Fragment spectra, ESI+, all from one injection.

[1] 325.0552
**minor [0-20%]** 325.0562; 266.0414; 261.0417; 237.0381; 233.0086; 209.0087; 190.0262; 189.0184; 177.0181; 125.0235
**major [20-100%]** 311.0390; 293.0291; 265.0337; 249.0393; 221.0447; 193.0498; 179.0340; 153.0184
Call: Ion formula C14H13O9+; adduct and structure open. Retention 2.3 min.
Fragment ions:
  125.0235 C6H5O3+
  153.0184 C7H5O4+ (loss of C7H8O5)
  177.0181 C9H5O4+ (loss of C5H8O5)
  179.0340 C9H7O4+ (loss of C5H6O5)
  190.0262 C10H6O4+•
  193.0498 C10H9O4+ (loss of C4H4O5)
  209.0087 C9H5O6+ (loss of C5H8O3)
  221.0447 C11H9O5+ (loss of C3H4O4)
  237.0381 C11H9O6+ (loss of C3H4O3)
  249.0393 C12H9O6+ (loss of C2H4O3)
  265.0337 C12H9O7+ (loss of C2H4O2)
  266.0414 C12H10O7+•
  293.0291 C13H9O8+ (loss of CH4O)
  311.0390 C13H11O9+ (loss of CH2)
  325.0562 C14H13O9+ precursor

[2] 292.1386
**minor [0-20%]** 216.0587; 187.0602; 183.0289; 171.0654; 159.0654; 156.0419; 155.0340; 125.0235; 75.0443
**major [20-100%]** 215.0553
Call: Ion C12H22NO7+, likely [M+NH4]+ of C12H18O7; structure open. Retention 2.3 min.
Fragment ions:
  155.0340 C7H7O4+ (loss of C5H15NO3)
  159.0654 C7H11O4+ (loss of C5H11NO3)
  171.0654 C8H11O4+ (loss of C4H11NO3)
  187.0602 C8H11O5+ (loss of C4H11NO2)
  215.0553 C9H11O6+ (loss of C3H11NO)

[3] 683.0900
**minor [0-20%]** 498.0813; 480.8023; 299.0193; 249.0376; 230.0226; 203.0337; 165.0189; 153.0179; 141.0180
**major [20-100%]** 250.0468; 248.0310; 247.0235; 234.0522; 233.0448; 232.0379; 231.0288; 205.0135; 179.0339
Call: No confident match or formula. Retention 2.3 min.

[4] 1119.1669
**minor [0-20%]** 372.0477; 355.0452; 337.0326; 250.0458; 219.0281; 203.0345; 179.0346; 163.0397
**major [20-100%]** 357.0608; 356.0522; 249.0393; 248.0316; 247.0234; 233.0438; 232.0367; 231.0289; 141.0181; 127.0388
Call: Ion formula C54H39O27+; adduct and structure open. Class: Tannins. Retention 2.4 min.
Fragment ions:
  127.0388 C6H7O3+
  141.0181 C6H5O4+
  163.0397 C9H7O3+
  179.0346 C9H7O4+
  203.0345 C11H7O4+
  219.0281 C11H7O5+
  231.0289 C12H7O5+
  232.0367 C12H8O5+•
  233.0438 C12H9O5+
  247.0234 C12H7O6+
  248.0316 C12H8O6+•
  249.0393 C12H9O6+
  355.0452 C18H11O8+
  356.0522 C18H12O8+•
  357.0608 C18H13O8+
  372.0477 C18H12O9+•
Possible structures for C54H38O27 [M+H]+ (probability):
  Oc1cc(O)cc(Oc2c(O)cc(O)cc2Oc2c(O)cc(Oc3c(O)cc(O)cc3Oc3c(O)cc(Oc4c(O)cc(O)cc4Oc4c(O)cc(Oc5c(O)cc(O)c(-c6cc(O)c(O)cc6O)c5O)cc4O)cc3O)cc2O)c1: 0.07
  Oc1cc(O)cc(Oc2c(O)cc(O)cc2Oc2c(O)cc(Oc3c(O)cc(O)cc3Oc3c(O)cc(Oc4c(O)cc(O)cc4Oc4c(O)cc(Oc5c(O)cc(O)c(-c6c(O)cc(O)cc6O)c5O)cc4O)cc3O)cc2O)c1: 0.05
  Oc1cc(O)cc(Oc2c(O)cc(Oc3c(O)cc(Oc4c(Oc5c(O)cc(O)c(-c6c(O)cc(O)cc6O)c5O)cc(O)cc4Oc4c(O)cc(O)c(-c5c(O)cc(O)cc5O)c4O)cc3O)c(-c3c(O)cc(O)cc3O)c2O)c1: 0.04
  something else: 0.84

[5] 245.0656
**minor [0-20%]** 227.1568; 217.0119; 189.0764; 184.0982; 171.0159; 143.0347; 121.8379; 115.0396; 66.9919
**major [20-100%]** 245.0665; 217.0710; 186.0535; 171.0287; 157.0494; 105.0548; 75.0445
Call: Ion formula C10H13O7+; adduct and structure open. Retention 2.4 min.
Fragment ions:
  75.0445 C3H7O2+ (loss of C7H6O5)
  105.0548 C4H9O3+ (loss of C6H4O4)
  115.0396 C5H7O3+ (loss of C5H6O4)
  143.0347 C6H7O4+ (loss of C4H6O3)
  157.0494 C7H9O4+ (loss of C3H4O3)
  171.0287 C7H7O5+ (loss of C3H6O2)
  186.0535 C8H10O5+•
  189.0764 C8H13O5+ (loss of C2O2)
  217.0710 C9H13O6+ (loss of CO)
  245.0665 C10H13O7+ precursor

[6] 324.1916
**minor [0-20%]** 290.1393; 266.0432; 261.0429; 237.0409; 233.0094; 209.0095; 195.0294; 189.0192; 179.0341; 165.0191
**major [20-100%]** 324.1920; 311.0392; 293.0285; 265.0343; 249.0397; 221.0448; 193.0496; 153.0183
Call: No confident match or formula. Retention 2.3 min.

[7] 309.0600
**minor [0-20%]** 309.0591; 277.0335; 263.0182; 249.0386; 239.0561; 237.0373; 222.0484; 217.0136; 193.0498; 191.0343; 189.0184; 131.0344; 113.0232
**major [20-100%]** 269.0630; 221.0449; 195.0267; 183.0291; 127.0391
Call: Ion C14H13O8+, likely [M+H]+ of C14H12O8; structure open. Retention 2.3 min.
Fragment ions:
  113.0232 C5H5O3+ (loss of C9H8O5)
  127.0391 C6H7O3+ (loss of C8H6O5)
  131.0344 C5H7O4+ (loss of C9H6O4)
  183.0291 C8H7O5+ (loss of C6H6O3)
  191.0343 C10H7O4+ (loss of C4H6O4)
  193.0498 C10H9O4+ (loss of C4H4O4)
  221.0449 C11H9O5+ (loss of C3H4O3)
  249.0386 C12H9O6+ (loss of C2H4O2)
  277.0335 C13H9O7+ (loss of CH4O)
  309.0591 C14H13O8+ precursor

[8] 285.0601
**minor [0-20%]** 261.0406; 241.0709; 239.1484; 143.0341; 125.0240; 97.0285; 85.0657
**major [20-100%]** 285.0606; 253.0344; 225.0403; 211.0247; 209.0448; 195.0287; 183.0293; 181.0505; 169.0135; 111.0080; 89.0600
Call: Tentative composition C12H13O8+. Retention 2.3 min.
Fragment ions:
  85.0657 C5H9O+ (loss of C7H4O7)
  89.0600 C4H9O2+ (loss of C8H4O6)
  97.0285 C5H5O2+ (loss of C7H8O6)
  111.0080 C5H3O3+ (loss of C7H10O5)
  125.0240 C6H5O3+ (loss of C6H8O5)
  143.0341 C6H7O4+ (loss of C6H6O4)
  169.0135 C7H5O5+ (loss of C5H8O3)
  181.0505 C9H9O4+ (loss of C3H4O4)
  183.0293 C8H7O5+ (loss of C4H6O3)
  195.0287 C9H7O5+ (loss of C3H6O3)
  209.0448 C10H9O5+ (loss of C2H4O3)
  211.0247 C9H7O6+ (loss of C3H6O2)
  225.0403 C10H9O6+ (loss of C2H4O2)
  241.0709 C11H13O6+ (loss of CO2)
  253.0344 C11H9O7+ (loss of CH4O)
  285.0606 C12H13O8+ precursor

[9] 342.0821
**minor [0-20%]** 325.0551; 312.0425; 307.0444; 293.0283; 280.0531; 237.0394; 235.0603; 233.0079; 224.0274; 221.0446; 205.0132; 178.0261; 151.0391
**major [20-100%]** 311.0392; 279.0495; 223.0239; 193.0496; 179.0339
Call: Ion formula C14H16NO9+; adduct and structure open. Retention 2.5 min.
Fragment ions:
  151.0391 C8H7O3+ (loss of C6H9NO6)
  179.0339 C9H7O4+ (loss of C5H9NO5)
  193.0496 C10H9O4+ (loss of C4H7NO5)
  223.0239 C10H7O6+ (loss of C4H9NO3)
  235.0603 C12H11O5+ (loss of C2H5NO4)
  237.0394 C11H9O6+ (loss of C3H7NO3)
  279.0495 C13H11O7+ (loss of CH5NO2)
  293.0283 C13H9O8+ (loss of CH7NO)
  307.0444 C14H11O8+ (loss of H2O + NH3)
  311.0392 C13H11O9+ (loss of CH5N)
  325.0551 C14H13O9+ (loss of NH3)

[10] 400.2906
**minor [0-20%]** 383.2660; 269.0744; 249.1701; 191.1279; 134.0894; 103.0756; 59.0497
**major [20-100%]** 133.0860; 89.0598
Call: Ion C18H42NO8+, likely [M+NH4]+ of C18H38O8; structure open. Class: Organooxygen compounds. Retention 2.4 min.
Fragment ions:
  59.0497 C3H7O+
  89.0598 C4H9O2+
  133.0860 C6H13O3+
  191.1279 C9H19O4+
Possible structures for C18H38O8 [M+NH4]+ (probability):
  CC(O)COC(C)COC(C)COC(C)COCCOCCOCCO (in silico): 0.07
  CC(CO)OCC(C)OCC(C)OCC(C)OCCOCCOCCO (in silico): 0.06
  something else: 0.87

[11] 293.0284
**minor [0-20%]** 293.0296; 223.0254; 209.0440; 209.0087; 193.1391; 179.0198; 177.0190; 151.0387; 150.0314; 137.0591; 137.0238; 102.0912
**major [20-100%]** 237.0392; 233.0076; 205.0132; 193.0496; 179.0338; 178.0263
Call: Tentative composition C13H9O8+. Retention 2.5 min.
Fragment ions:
  137.0238 C7H5O3+ (loss of C6H4O5)
  150.0314 C8H6O3+•
  177.0190 C9H5O4+ (loss of C4H4O4)
  178.0263 C9H6O4+•
  179.0338 C9H7O4+ (loss of C4H2O4)
  193.0496 C10H9O4+ (loss of C3O4)
  209.0087 C9H5O6+ (loss of C4H4O2)
  209.0440 C10H9O5+ (loss of C3O3)
  237.0392 C11H9O6+ (loss of C2O2)
  293.0296 C13H9O8+ precursor

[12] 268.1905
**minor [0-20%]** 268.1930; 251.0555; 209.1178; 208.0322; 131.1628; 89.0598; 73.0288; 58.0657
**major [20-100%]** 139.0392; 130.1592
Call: Ion C15H26NO3+, likely [M+H]+ of C15H25NO3; structure open. Class: Phenols. Retention 2.4 min.
Fragment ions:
  130.1592 C8H20N+ (loss of C7H6O3)
  139.0392 C7H7O3+ (loss of C8H19N)
  209.1178 C12H17O3+ (loss of C3H9N)
  268.1930 C15H26NO3+ precursor

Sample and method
Source given for the study: environmental samples
Acquired on: Q Exactive
Preparation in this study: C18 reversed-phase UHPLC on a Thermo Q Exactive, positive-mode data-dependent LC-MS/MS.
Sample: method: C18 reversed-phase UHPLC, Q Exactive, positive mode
Project: EMP 500 Metabolomics
Repository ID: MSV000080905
